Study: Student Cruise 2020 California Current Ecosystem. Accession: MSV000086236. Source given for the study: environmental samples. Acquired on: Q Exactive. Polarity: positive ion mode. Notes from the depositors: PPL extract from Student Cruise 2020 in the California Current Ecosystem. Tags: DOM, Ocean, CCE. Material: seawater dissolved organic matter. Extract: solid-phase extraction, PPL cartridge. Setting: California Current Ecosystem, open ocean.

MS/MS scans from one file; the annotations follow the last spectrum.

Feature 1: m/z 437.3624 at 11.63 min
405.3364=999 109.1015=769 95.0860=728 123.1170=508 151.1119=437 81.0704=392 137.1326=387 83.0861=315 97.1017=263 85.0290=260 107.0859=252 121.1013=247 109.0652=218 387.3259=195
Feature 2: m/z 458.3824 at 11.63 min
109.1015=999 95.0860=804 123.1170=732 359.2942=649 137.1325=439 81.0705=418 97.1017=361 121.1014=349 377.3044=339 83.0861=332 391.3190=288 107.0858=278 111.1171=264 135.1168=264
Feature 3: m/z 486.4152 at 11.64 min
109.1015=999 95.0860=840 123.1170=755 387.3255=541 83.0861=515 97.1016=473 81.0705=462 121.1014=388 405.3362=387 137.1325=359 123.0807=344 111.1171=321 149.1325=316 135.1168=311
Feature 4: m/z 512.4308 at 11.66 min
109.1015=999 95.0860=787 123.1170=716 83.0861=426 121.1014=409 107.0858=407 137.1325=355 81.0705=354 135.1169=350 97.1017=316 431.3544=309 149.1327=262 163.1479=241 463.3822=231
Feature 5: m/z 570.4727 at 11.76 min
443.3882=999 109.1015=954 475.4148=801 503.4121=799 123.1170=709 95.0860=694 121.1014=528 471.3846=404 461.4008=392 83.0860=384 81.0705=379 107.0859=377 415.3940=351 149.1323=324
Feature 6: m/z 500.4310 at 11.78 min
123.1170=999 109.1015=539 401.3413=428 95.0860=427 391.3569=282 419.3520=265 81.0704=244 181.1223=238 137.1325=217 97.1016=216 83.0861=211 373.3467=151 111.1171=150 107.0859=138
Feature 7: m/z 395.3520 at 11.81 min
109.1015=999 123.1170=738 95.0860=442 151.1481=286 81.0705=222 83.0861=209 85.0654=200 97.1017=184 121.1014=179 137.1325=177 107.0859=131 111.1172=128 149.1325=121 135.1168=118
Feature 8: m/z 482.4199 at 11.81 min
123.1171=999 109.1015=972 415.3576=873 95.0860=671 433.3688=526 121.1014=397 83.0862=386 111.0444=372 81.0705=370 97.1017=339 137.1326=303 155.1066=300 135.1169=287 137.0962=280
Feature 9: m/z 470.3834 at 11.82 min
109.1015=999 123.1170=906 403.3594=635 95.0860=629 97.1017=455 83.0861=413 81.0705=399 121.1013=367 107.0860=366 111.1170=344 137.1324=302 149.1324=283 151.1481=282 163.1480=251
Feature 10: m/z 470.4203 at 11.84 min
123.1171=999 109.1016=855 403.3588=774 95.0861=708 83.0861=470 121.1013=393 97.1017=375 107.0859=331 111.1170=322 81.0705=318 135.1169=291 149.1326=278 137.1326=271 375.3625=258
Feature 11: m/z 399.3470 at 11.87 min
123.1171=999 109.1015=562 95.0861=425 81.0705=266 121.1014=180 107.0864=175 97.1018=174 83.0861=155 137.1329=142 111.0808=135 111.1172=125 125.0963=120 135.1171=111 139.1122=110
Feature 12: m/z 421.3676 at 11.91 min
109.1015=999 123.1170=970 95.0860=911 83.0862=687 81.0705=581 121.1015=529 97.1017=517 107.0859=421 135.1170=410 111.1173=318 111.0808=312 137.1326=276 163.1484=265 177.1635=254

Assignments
1 (437.3624): Ion formula C27H49O4+; adduct and structure open.
Fragment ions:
81.0704 C6H9+
83.0861 C6H11+
85.0290 C4H5O2+
95.0860 C7H11+
97.1017 C7H13+
107.0859 C8H11+
109.0652 C7H9O+
109.1015 C8H13+
123.1170 C9H15+
137.1326 C10H17+
151.1119 C10H15O+
387.3259 C26H43O2+ loss of CH6O2
405.3364 C26H45O3+ loss of CH4O
2 (458.3824): Ion C26H52NO5+, likely [M+NH4]+ of C26H48O5; structure open.
Fragment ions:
81.0705 C6H9+
83.0861 C6H11+
95.0860 C7H11+
97.1017 C7H13+
107.0858 C8H11+
109.1015 C8H13+
111.1171 C8H15+
123.1170 C9H15+
135.1168 C10H15+
137.1325 C10H17+
359.2942 C24H39O2+ loss of C2H13NO3
377.3044 C24H41O3+ loss of C2H11NO2
3 (486.4152): Ion C28H56NO5+, likely [M+NH4]+ of C28H52O5; structure open. (p = 0.96).
Fragment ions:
81.0705 C6H9+
83.0861 C6H11+
95.0860 C7H11+
97.1016 C7H13+
109.1015 C8H13+
111.1171 C8H15+
123.1170 C9H15+
135.1168 C10H15+
137.1325 C10H17+
149.1325 C11H17+
387.3255 C26H43O2+ loss of C2H13NO3
405.3362 C26H45O3+ loss of C2H11NO2
4 (512.4308): Ion C30H58NO5+, likely [M+NH4]+ of C30H54O5; structure open.
Fragment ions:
81.0705 C6H9+
83.0861 C6H11+
95.0860 C7H11+
97.1017 C7H13+
107.0858 C8H11+
109.1015 C8H13+
123.1170 C9H15+
135.1169 C10H15+
137.1325 C10H17+
149.1327 C11H17+
163.1479 C12H19+
5 (570.4727): Ion C33H64NO6+, likely [M+NH4]+ of C33H60O6; structure open. (p = 0.96).
Fragment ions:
81.0705 C6H9+
83.0860 C6H11+
95.0860 C7H11+
107.0859 C8H11+
109.1015 C8H13+
123.1170 C9H15+
149.1323 C11H17+
443.3882 C30H51O2+
471.3846 C31H51O3+ loss of C2H13NO3
475.4148 C31H55O3+ loss of C2H9NO3
6 (500.4310): Ion C29H58NO5+, likely [M+NH4]+ of C29H54O5; structure open.
Fragment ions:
81.0704 C6H9+
83.0861 C6H11+
95.0860 C7H11+
97.1016 C7H13+
107.0859 C8H11+
109.1015 C8H13+
111.1171 C8H15+
123.1170 C9H15+
137.1325 C10H17+
181.1223 C11H17O2+
373.3467 C26H45O+
391.3569 C26H47O2+
401.3413 C27H45O2+ loss of C2H13NO3
419.3520 C27H47O3+ loss of C2H11NO2
7 (395.3520): Ion formula C25H47O3+; adduct and structure open. (p = 0.93).
Fragment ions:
81.0705 C6H9+
83.0861 C6H11+
85.0654 C5H9O+
95.0860 C7H11+
97.1017 C7H13+
107.0859 C8H11+
109.1015 C8H13+
111.1172 C8H15+
123.1170 C9H15+
135.1168 C10H15+
137.1325 C10H17+
149.1325 C11H17+
151.1481 C11H19+
8 (482.4199): Ion formula C29H56NO4+; adduct and structure open. This ion alone may not settle the call. (p = 0.92).
Fragment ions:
81.0705 C6H9+
83.0862 C6H11+
95.0860 C7H11+
97.1017 C7H13+
109.1015 C8H13+
111.0444 C6H7O2+
123.1171 C9H15+
135.1169 C10H15+
137.1326 C10H17+
155.1066 C9H15O2+
415.3576 C28H47O2+ loss of CH9NO2
433.3688 C28H49O3+ loss of CH7NO
9 (470.3834): Ion C27H52NO5+, likely [M+NH4]+ of C27H48O5; structure open.
Fragment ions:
81.0705 C6H9+
83.0861 C6H11+
95.0860 C7H11+
97.1017 C7H13+
107.0860 C8H11+
109.1015 C8H13+
111.1170 C8H15+
123.1170 C9H15+
137.1324 C10H17+
149.1324 C11H17+
151.1481 C11H19+
163.1480 C12H19+
10 (470.4203): Ion C28H56NO4+, likely [M+NH4]+ of C28H52O4; structure open.
Fragment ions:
81.0705 C6H9+
83.0861 C6H11+
95.0861 C7H11+
97.1017 C7H13+
107.0859 C8H11+
109.1016 C8H13+
111.1170 C8H15+
123.1171 C9H15+
135.1169 C10H15+
137.1326 C10H17+
149.1326 C11H17+
375.3625 C26H47O+ loss of C2H9NO3
11 (399.3470): Ion C24H47O4+, likely [M+H]+ of C24H46O4; structure open.
Fragment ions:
81.0705 C6H9+
83.0861 C6H11+
95.0861 C7H11+
97.1018 C7H13+
107.0864 C8H11+
109.1015 C8H13+
111.0808 C7H11O+
111.1172 C8H15+
123.1171 C9H15+
125.0963 C8H13O+
135.1171 C10H15+
137.1329 C10H17+
139.1122 C9H15O+
12 (421.3676): Ion formula C27H49O3+; adduct and structure open. (p = 0.99).
Fragment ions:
81.0705 C6H9+
83.0862 C6H11+
95.0860 C7H11+
97.1017 C7H13+
107.0859 C8H11+
109.1015 C8H13+
111.0808 C7H11O+
111.1173 C8H15+
123.1170 C9H15+
135.1170 C10H15+
137.1326 C10H17+
163.1484 C12H19+
177.1635 C13H21+
